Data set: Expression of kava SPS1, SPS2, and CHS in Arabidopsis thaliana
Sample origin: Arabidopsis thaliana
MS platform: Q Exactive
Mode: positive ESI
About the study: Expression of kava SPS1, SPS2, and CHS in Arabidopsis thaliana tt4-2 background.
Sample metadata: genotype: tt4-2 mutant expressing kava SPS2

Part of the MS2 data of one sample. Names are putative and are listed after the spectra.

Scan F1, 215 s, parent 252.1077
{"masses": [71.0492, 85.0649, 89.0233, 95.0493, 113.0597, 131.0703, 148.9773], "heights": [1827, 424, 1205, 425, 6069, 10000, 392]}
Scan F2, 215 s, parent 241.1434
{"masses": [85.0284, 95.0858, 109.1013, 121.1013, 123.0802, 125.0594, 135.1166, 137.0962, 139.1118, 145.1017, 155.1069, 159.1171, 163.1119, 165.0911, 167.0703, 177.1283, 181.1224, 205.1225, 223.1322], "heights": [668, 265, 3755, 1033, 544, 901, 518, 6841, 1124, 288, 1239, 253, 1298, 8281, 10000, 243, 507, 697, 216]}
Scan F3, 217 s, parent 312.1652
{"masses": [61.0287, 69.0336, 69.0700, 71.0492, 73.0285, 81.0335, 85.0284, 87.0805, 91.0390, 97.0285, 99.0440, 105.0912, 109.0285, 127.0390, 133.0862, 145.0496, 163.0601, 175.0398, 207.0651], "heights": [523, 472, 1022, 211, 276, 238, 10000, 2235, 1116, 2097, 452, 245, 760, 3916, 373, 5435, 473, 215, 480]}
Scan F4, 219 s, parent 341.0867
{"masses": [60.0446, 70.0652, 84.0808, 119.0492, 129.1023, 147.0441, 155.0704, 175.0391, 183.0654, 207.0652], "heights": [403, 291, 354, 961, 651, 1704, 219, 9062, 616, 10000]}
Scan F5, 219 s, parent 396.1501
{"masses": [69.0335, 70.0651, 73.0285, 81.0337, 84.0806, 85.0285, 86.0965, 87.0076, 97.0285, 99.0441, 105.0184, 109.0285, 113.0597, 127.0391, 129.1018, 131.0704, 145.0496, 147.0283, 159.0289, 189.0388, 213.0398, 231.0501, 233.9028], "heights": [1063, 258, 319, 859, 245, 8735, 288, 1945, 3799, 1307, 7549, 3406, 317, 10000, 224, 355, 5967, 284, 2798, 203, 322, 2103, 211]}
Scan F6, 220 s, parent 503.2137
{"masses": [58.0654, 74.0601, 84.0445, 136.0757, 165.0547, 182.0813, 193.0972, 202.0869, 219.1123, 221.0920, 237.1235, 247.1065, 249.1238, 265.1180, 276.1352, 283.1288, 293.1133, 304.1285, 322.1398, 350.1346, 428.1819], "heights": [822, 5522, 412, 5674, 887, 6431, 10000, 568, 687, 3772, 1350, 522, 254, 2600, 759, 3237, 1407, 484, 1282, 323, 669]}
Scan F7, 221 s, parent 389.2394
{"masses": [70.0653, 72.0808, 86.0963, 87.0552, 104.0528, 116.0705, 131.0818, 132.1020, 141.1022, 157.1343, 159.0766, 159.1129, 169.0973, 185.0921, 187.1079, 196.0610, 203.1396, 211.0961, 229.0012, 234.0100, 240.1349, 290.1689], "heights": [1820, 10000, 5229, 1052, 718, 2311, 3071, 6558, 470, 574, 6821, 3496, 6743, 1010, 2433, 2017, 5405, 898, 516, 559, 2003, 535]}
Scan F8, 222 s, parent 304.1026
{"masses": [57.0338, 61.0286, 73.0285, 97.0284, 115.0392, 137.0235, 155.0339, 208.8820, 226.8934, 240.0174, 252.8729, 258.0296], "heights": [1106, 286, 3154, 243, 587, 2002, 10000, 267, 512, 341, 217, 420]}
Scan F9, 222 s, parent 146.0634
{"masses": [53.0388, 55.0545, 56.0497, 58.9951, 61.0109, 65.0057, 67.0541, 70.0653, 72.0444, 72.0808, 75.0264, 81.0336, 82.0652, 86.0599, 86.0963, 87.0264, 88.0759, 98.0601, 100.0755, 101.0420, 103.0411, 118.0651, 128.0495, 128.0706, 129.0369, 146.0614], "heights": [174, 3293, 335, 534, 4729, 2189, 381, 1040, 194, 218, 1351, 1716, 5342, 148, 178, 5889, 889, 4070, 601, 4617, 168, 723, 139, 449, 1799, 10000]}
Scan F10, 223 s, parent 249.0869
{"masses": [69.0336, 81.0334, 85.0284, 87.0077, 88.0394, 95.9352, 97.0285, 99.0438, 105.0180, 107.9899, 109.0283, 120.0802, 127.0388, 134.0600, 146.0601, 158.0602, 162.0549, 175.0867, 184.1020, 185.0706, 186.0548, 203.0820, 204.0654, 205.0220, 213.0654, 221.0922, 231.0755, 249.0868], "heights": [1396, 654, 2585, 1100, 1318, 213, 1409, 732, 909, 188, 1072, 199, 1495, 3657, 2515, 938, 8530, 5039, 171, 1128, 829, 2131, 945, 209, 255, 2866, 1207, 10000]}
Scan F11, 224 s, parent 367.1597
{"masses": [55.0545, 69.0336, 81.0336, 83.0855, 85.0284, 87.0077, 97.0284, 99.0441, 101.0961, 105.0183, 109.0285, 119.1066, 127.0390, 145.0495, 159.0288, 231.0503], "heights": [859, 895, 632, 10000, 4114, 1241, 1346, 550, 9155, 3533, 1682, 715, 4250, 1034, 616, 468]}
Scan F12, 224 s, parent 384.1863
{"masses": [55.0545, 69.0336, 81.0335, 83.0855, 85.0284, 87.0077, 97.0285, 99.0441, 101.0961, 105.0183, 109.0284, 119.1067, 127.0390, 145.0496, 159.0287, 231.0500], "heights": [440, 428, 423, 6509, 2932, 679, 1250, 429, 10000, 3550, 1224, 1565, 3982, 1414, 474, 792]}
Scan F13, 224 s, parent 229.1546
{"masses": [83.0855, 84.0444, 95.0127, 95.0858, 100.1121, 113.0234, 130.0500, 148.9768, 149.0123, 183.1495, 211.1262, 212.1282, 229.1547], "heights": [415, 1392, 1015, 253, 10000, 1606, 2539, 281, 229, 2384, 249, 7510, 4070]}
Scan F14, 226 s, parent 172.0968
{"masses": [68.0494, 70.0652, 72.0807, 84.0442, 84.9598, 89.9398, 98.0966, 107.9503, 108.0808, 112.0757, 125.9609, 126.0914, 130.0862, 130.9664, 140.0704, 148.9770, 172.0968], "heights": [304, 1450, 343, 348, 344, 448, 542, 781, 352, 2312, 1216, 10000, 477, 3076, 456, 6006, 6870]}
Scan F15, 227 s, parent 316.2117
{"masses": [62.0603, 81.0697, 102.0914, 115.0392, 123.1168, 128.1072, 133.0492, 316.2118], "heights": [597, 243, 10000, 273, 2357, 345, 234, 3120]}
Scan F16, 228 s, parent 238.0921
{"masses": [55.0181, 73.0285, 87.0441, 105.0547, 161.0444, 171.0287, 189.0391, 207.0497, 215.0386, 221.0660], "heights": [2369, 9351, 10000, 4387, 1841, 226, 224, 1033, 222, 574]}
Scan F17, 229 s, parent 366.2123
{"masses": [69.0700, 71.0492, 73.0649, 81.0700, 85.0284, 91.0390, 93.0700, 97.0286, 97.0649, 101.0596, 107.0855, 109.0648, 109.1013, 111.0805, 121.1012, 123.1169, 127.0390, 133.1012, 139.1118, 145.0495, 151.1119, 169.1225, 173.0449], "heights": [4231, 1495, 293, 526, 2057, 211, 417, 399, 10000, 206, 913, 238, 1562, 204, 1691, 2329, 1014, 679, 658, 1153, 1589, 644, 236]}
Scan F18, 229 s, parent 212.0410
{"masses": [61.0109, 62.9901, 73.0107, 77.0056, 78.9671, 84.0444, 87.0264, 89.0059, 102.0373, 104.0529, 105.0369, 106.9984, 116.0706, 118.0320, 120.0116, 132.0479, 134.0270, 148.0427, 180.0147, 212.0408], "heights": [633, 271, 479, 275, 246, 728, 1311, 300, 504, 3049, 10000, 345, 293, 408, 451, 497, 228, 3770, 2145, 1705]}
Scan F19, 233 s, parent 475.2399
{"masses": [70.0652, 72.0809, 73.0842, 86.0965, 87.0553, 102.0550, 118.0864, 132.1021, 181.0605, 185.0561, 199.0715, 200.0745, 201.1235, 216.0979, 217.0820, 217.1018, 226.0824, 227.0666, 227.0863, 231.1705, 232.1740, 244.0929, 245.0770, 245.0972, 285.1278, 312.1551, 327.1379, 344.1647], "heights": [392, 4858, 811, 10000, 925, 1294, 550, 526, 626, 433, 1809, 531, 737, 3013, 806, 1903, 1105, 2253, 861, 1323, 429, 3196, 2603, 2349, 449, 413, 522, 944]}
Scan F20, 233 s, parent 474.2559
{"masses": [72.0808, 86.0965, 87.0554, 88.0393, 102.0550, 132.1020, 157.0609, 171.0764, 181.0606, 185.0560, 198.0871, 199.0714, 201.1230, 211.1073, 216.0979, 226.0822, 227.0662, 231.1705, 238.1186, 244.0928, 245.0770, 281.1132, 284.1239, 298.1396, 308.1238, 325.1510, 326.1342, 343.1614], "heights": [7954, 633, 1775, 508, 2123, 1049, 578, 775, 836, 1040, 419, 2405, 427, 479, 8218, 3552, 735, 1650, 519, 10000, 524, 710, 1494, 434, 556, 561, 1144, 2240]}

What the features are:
F1 (252.1077): The ion is C9H18NO7+.
Annotated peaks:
  131.0703: C6H11O3+
  113.0597: C6H9O2+
  95.0493: C6H7O+
  89.0233: C3H5O3+
  85.0649: C5H9O+
  71.0492: C4H7O+
F2 (241.1434): Ion C13H21O4+, likely [M+H]+ of C13H20O4; structure open.
Annotated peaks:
  205.1225: C13H17O2+
  181.1224: C11H17O2+
  167.0703: C9H11O3+
  165.0911: C10H13O2+
  163.1119: C11H15O+
  155.1069: C9H15O2+
  139.1118: C9H15O+
  137.0962: C9H13O+
  135.1166: C10H15+
  125.0594: C7H9O2+
  123.0802: C8H11O+
  121.1013: C9H13+
  109.1013: C8H13+
  85.0284: C4H5O2+
F3 (312.1652): Ion C12H26NO8+, likely [M+NH4]+ of C12H22O8; structure open.
Annotated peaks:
  163.0601: C6H11O5+
  145.0496: C6H9O4+
  127.0390: C6H7O3+
  109.0285: C6H5O2+
  99.0440: C5H7O2+
  97.0285: C5H5O2+
  91.0390: C3H7O3+
  87.0805: C5H11O+
  85.0284: C4H5O2+
  69.0700: C5H9+
  69.0336: C4H5O+
  61.0287: C2H5O2+
F4 (341.0867): C15H16O9, [M+H]+: Sinapoyl malate or an isomer (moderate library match). COc1cc(C=CC(=O)OC(CC(=O)O)C(=O)O)cc(OC)c1O.
Annotated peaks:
  207.0652: C11H11O4+
  175.0391: C10H7O3+
  147.0441: C9H7O2+
  119.0492: C8H7O+
F5 (396.1501): Ion C15H26NO11+, likely [M+NH4]+ of C15H22O11; structure open.
Annotated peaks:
  231.0501: C9H11O7+
  159.0289: C6H7O5+
  145.0496: C6H9O4+
  127.0391: C6H7O3+
  109.0285: C6H5O2+
  105.0184: C3H5O4+
  99.0441: C5H7O2+
  97.0285: C5H5O2+
  87.0076: C3H3O3+
  85.0285: C4H5O2+
  81.0337: C5H5O+
  69.0335: C4H5O+
F6 (503.2137): Ion C24H31N4O8+, likely [M+H]+ of C24H30N4O8; structure open. Confidence 1.00.
Candidates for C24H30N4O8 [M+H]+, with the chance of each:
  CC(O)C(NC(=O)C(Cc1ccc(O)cc1)NC(=O)CN)C(=O)NC(Cc1ccc(O)cc1)C(=O)O (in silico): 0.22
  other: 0.78
Annotated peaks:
  428.1819: C22H26N3O6+
  322.1398: C15H20N3O5+
  304.1285: C15H18N3O4+
  293.1133: C14H17N2O5+
  283.1288: C13H19N2O5+
  276.1352: C14H18N3O3+
  265.1180: C13H17N2O4+
  237.1235: C12H17N2O3+
  221.0920: C11H13N2O3+
  219.1123: C12H15N2O2+
  202.0869: C12H12NO2+
  193.0972: C10H13N2O2+
  182.0813: C9H12NO3+
  165.0547: C9H9O3+
  136.0757: C8H10NO+
  84.0445: C4H6NO+
  74.0601: C3H8NO+
  58.0654: C3H8N+
F7 (389.2394): Ion C17H33N4O6+, likely [M+H]+ of C17H32N4O6; structure open. Class: Polypeptides. Confidence 0.99.
Annotated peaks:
  240.1349: C11H18N3O3+
  211.0961: C11H15O4+
  203.1396: C9H19N2O3+
  196.0610: C9H10NO4+
  187.1079: C8H15N2O3+
  185.0921: C8H13N2O3+
  169.0973: C8H13N2O2+
  159.1129: C7H15N2O2+
  159.0766: C6H11N2O3+
  157.1343: C8H17N2O+
  141.1022: C7H13N2O+
  132.1020: C6H14NO2+
  131.0818: C5H11N2O2+
  116.0705: C5H10NO2+
  87.0552: C3H7N2O+
  86.0963: C5H12N+
  72.0808: C4H10N+
  70.0653: C4H8N+
F8 (304.1026): The ion is C12H18NO8+. Confidence 0.98.
Annotated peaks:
  155.0339: C7H7O4+
  137.0235: C7H5O3+
  115.0392: C5H7O3+
  73.0285: C3H5O2+
  57.0338: C3H5O+
F9 (146.0634): Unassigned.
F10 (249.0869): The ion is C12H13N2O4+. Confidence 0.99.
Candidates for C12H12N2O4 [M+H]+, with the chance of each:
  2-formamido-3-(5-hydroxy-1H-indol-3-yl)propanoic acid, O=CNC(Cc1c[nH]c2ccc(O)cc12)C(=O)O: 0.43
  other: 0.57
Annotated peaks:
  249.0868: precursor
  231.0755: C12H11N2O3+
  221.0922: C11H13N2O3+
  204.0654: C11H10NO3+
  203.0820: C11H11N2O2+
  186.0548: C11H8NO2+
  185.0706: C11H9N2O+
  175.0867: C10H11N2O+
  162.0549: C9H8NO2+
  158.0602: C10H8NO+
  146.0601: C9H8NO+
  134.0600: C8H8NO+
  127.0388: C6H7O3+
  109.0283: C6H5O2+
  105.0180: C3H5O4+
  99.0438: C5H7O2+
  97.0285: C5H5O2+
  88.0394: C3H6NO2+
  87.0077: C3H3O3+
  85.0284: C4H5O2+
  81.0334: C5H5O+
  69.0336: C4H5O+
F11 (367.1597): Ion C15H27O10+, likely [M+H]+ of C15H26O10; structure open. Class: Fatty Acyls. Confidence 0.99.
Annotated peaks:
  159.0288: C6H7O5+
  145.0495: C6H9O4+
  127.0390: C6H7O3+
  119.1066: C6H15O2+
  109.0285: C6H5O2+
  105.0183: C3H5O4+
  101.0961: C6H13O+
  99.0441: C5H7O2+
  97.0284: C5H5O2+
  87.0077: C3H3O3+
  85.0284: C4H5O2+
  83.0855: C6H11+
  81.0336: C5H5O+
  69.0336: C4H5O+
  55.0545: C4H7+
F12 (384.1863): Ion C15H30NO10+, likely [M+NH4]+ of C15H26O10; structure open. Confidence 0.99.
Annotated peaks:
  159.0287: C6H7O5+
  145.0496: C6H9O4+
  127.0390: C6H7O3+
  119.1067: C6H15O2+
  109.0284: C6H5O2+
  105.0183: C3H5O4+
  101.0961: C6H13O+
  99.0441: C5H7O2+
  97.0285: C5H5O2+
  87.0077: C3H3O3+
  85.0284: C4H5O2+
  83.0855: C6H11+
  81.0335: C5H5O+
  69.0336: C4H5O+
  55.0545: C4H7+
F13 (229.1546): Ion C11H21N2O3+, likely [M+H]+ of C11H20N2O3; structure open. Confidence 0.98.
Candidates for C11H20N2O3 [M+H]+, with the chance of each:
  2-amino-5-(cyclohexylamino)-5-oxopentanoic acid, NC(CCC(=O)NC1CCCCC1)C(=O)O: 0.49
  other: 0.51
Annotated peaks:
  229.1547: precursor
  212.1282: C11H18NO3+
  183.1495: C10H19N2O+
  130.0500: C5H8NO3+
  113.0234: C5H5O3+
  100.1121: C6H14N+
  95.0127: C5H3O2+
  84.0444: C4H6NO+
  83.0855: C6H11+
F14 (172.0968): The ion is C8H14NO3+.
Annotated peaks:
  172.0968: precursor
  140.0704: C7H10NO2+
  130.0862: C6H12NO2+
  126.0914: C7H12NO+
  112.0757: C6H10NO+
  98.0966: C6H12N+
  70.0652: C4H8N+
F15 (316.2117): Ion C16H30NO5+, likely [M+H]+ of C16H29NO5; structure open. Class: Fatty Acyls.
Candidates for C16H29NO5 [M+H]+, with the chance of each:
  COC(=O)CCC(=O)OCCN1C(C)(C)CC(O)CC1(C)C: 0.11
  CC1(C)CC(OC(=O)CCCC(=O)O)CC(C)(C)N1CCO (in silico): 0.03
  COC(=O)CCC(=O)OC1CC(C)(C)N(CCO)C(C)(C)C1 (in silico): 0.03
  other: 0.83
Annotated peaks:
  316.2118: precursor
  123.1168: C9H15+
  102.0914: C5H12NO+
  62.0603: C2H8NO+
F16 (238.0921): The ion is C8H16NO7+. Confidence 1.00.
Annotated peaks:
  221.0660: C8H13O7+
  207.0497: C7H11O7+
  161.0444: C6H9O5+
  105.0547: C4H9O3+
  87.0441: C4H7O2+
  73.0285: C3H5O2+
  55.0181: C3H3O+
F17 (366.2123): Ion C16H32NO8+, likely [M+NH4]+ of C16H28O8; structure open.
Annotated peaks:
  169.1225: C10H17O2+
  151.1119: C10H15O+
  145.0495: C6H9O4+
  139.1118: C9H15O+
  133.1012: C10H13+
  127.0390: C6H7O3+
  123.1169: C9H15+
  121.1012: C9H13+
  109.1013: C8H13+
  107.0855: C8H11+
  97.0649: C6H9O+
  93.0700: C7H9+
  85.0284: C4H5O2+
  81.0700: C6H9+
  71.0492: C4H7O+
  69.0700: C5H9+
F18 (212.0410): Ion C6H14NO3S2+, likely [M+H]+ of C6H13NO3S2; structure open.
Annotated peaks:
  212.0408: precursor
  180.0147: C5H10NO2S2+
  148.0427: C5H10NO2S+
  132.0479: C5H10NOS+
  120.0116: C3H6NO2S+
  118.0320: C4H8NOS+
  105.0369: C4H9OS+
  104.0529: C4H10NS+
  102.0373: C4H8NS+
  87.0264: C4H7S+
  84.0444: C4H6NO+
  73.0107: C3H5S+
  61.0109: C2H5S+
F19 (475.2399): Ion C20H35N4O9+, likely [M+H]+ of C20H34N4O9; structure open. Class: Polypeptides. Confidence 0.99.
Annotated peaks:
  312.1551: C14H22N3O5+
  245.0972: C6H17N2O8+
  245.0770: C9H13N2O6+
  244.0929: C9H14N3O5+
  231.1705: C11H23N2O3+
  227.0863: C18H11+
  227.0666: C9H11N2O5+
  226.0824: C9H12N3O4+
  217.1018: C17H13+
  217.0820: C8H13N2O5+
  216.0979: C8H14N3O4+
  201.1235: C9H17N2O3+
  199.0715: C8H11N2O4+
  185.0561: C7H9N2O4+
  181.0605: C8H9N2O3+
  132.1021: C6H14NO2+
  118.0864: C5H12NO2+
  102.0550: C4H8NO2+
  87.0553: C3H7N2O+
  86.0965: C5H12N+
  72.0809: C4H10N+
F20 (474.2559): Ion C20H36N5O8+, likely [M+H]+ of C20H35N5O8; structure open.
Annotated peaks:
  343.1614: C14H23N4O6+
  326.1342: C14H20N3O6+
  325.1510: C14H21N4O5+
  298.1396: C13H20N3O5+
  284.1239: C12H18N3O5+
  281.1132: C13H17N2O5+
  245.0770: C9H13N2O6+
  244.0928: C9H14N3O5+
  238.1186: C11H16N3O3+
  231.1705: C11H23N2O3+
  227.0662: C9H11N2O5+
  226.0822: C9H12N3O4+
  216.0979: C8H14N3O4+
  211.1073: C10H15N2O3+
  201.1230: C9H17N2O3+
  199.0714: C8H11N2O4+
  198.0871: C8H12N3O3+
  185.0560: C7H9N2O4+
  181.0606: C8H9N2O3+
  171.0764: C7H11N2O3+
  157.0609: C6H9N2O3+
  132.1020: C6H14NO2+
  102.0550: C4H8NO2+
  88.0393: C3H6NO2+
  87.0554: C3H7N2O+
  86.0965: C5H12N+
  72.0808: C4H10N+
